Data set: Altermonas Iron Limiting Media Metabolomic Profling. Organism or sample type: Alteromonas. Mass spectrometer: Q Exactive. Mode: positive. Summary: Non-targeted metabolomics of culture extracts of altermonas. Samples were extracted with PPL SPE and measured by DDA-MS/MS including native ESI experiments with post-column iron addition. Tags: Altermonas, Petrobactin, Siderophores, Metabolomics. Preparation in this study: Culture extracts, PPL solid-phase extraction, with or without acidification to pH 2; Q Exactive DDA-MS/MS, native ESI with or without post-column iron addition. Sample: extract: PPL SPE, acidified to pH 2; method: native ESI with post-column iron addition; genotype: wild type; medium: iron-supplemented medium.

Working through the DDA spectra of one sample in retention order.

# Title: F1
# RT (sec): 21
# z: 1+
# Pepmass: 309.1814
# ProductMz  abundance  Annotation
84.0450  1
84.0814  3  C5H10N+
86.0608  1
86.0970  62  C5H12N+
88.0398  2
91.0547  5  C7H7+
116.0709  1
119.0495  8  C8H7O+
120.0811  6  C8H10N+
136.0758  100  C8H10NO+
137.0597  7  C8H9O2+
144.1020  3
146.1176  18
147.0442  5  C9H7O2+
154.0868  1
178.0615  1
179.0704  27  C10H11O3+
180.1016  2
192.0655  1
196.0970  52  C10H14NO3+
249.1596  4  C14H21N2O2+ (loss of C2H4O2)
266.1745  1
277.1185  1
291.1323  2
309.1820  12  precursor
//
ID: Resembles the [M+H]+ spectrum of Ile-Tyr (CCC(C)C(N)C(=O)NC(Cc1ccc(O)cc1)C(=O)O, m/z 295.1652); the precursor differs by +CH2. Formula C16H24N2O4, [M+H]+. The scaffold is a hypothesis.

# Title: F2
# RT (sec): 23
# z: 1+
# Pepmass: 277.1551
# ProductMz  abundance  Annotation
84.0814  2
86.0606  6  C4H8NO+
86.0970  12  C5H12N+
91.0547  2
107.0495  10  C7H7O+
114.0917  2
119.0497  1
120.0810  34  C8H10N+
121.0650  2
127.0868  4  C6H11N2O+
130.0865  4  C6H12NO2+
132.0657  6  C5H10NO3+
136.0759  40  C8H10NO+
155.0815  3  C7H11N2O2+
164.0459  2
166.0862  2
171.0765  2
171.1129  6  C8H15N2O2+
180.1020  65  C10H14NO2+ (loss of C5H7NO)
185.1071  3  C12H13N2+ (loss of C3H8O3)
204.1382  4  C13H18NO+ (loss of C2H3NO2)
217.1342  5  C13H17N2O+ (loss of C2H4O2)
231.1134  9  C13H15N2O2+ (loss of C2H6O)
232.1331  3  C14H18NO2+ (loss of CH3NO)
249.1597  7  C14H21N2O2+ (loss of CO)
259.1069  2
260.1479  5
277.1541  100  precursor
//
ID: Best ion formula, uncertain: C15H21N2O3+. Confidence 0.68.

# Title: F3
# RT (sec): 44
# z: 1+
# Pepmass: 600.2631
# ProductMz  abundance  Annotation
86.0607  69  C4H8NO+
116.0710  38  C5H10NO2+
127.0869  100  C6H11N2O+
132.0656  16  C5H10NO3+
143.0816  26  C6H11N2O2+
155.0818  63  C7H11N2O2+
157.0974  13  C7H13N2O2+
171.0765  70  C7H11N2O3+
173.0924  14  C7H13N2O3+
185.0923  13  C8H13N2O3+
189.0872  30  C7H13N2O4+
203.1030  12  C8H15N2O4+
226.1184  13  C10H16N3O3+
229.1186  64  C10H17N2O4+
230.1221  26
242.1135  51  C10H16N3O4+
270.1087  13  C11H16N3O5+
286.1399  64  C12H20N3O5+
300.1547  13
302.1346  15  C12H20N3O6+
313.1508  14
357.1398  17
399.1884  14
400.1910  31
428.1783  18  C17H26N5O8+
472.2031  24  C19H30N5O9+
582.2548  16  C24H36N7O10+ (loss of H2O)
600.2620  84  precursor
//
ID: Ion C24H38N7O11+, likely [M+H]+ of C24H37N7O11; structure open. Class: Carboxylic acids and derivatives. Confidence 0.93.

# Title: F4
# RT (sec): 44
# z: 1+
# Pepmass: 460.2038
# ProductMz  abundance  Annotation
84.0451  15  C4H6NO+
86.0606  11  C4H8NO+
102.0555  6  C4H8NO2+
116.0710  100  C5H10NO2+
127.0868  5  C6H11N2O+
129.1025  4
131.0816  4  C5H11N2O2+
141.0658  20  C6H9N2O2+
143.0813  6  C6H11N2O2+
159.0766  26  C6H11N2O3+
169.0609  4
171.0766  9  C7H11N2O3+
173.0923  63  C7H13N2O3+
187.0715  22  C7H11N2O4+
242.1138  4
252.0980  8  C11H14N3O4+
256.1293  8  C11H18N3O4+
270.1087  7  C11H16N3O5+
274.1399  29  C11H20N3O5+
281.1239  3
288.1189  6  C11H18N3O6+
299.1353  3
304.1139  8  C11H18N3O7+
309.1205  5  C13H17N4O5+
327.1300  21  C13H19N4O6+
345.1409  9  C13H21N4O7+
442.1955  12  C18H28N5O8+ (loss of H2O)
460.2021  5  precursor
//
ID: Ion C18H30N5O9+, likely [M+H]+ of C18H29N5O9; structure open. Class: Polypeptides. Confidence 1.00.

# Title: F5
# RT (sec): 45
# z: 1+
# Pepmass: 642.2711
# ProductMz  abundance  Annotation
86.0607  26  C4H8NO+
127.0870  29  C6H11N2O+
129.1024  5  C6H13N2O+
132.0660  15  C5H10NO3+
141.0654  5  C6H9N2O2+
143.0820  11  C6H11N2O2+
155.0816  22  C7H11N2O2+
159.0766  5  C6H11N2O3+
171.0766  41  C7H11N2O3+
173.0923  5  C7H13N2O3+
189.0871  41  C7H13N2O4+
224.1029  6  C10H14N3O3+
229.1185  100  C10H17N2O4+
229.1411  6  C8H17N6O2+
230.1228  5
263.0119  6
268.1302  11
270.1085  8  C11H16N3O5+
286.1399  81  C12H20N3O5+
299.0553  5  C16H11O6+
388.0592  30
392.0564  6
399.1876  5
456.2092  59
498.2257  11
517.1012  6
624.2615  6  C26H38N7O11+ (loss of H2O)
642.2802  19  precursor
//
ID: Ion C26H40N7O12+, likely [M+H]+ of C26H39N7O12; structure open. Confidence 0.96.
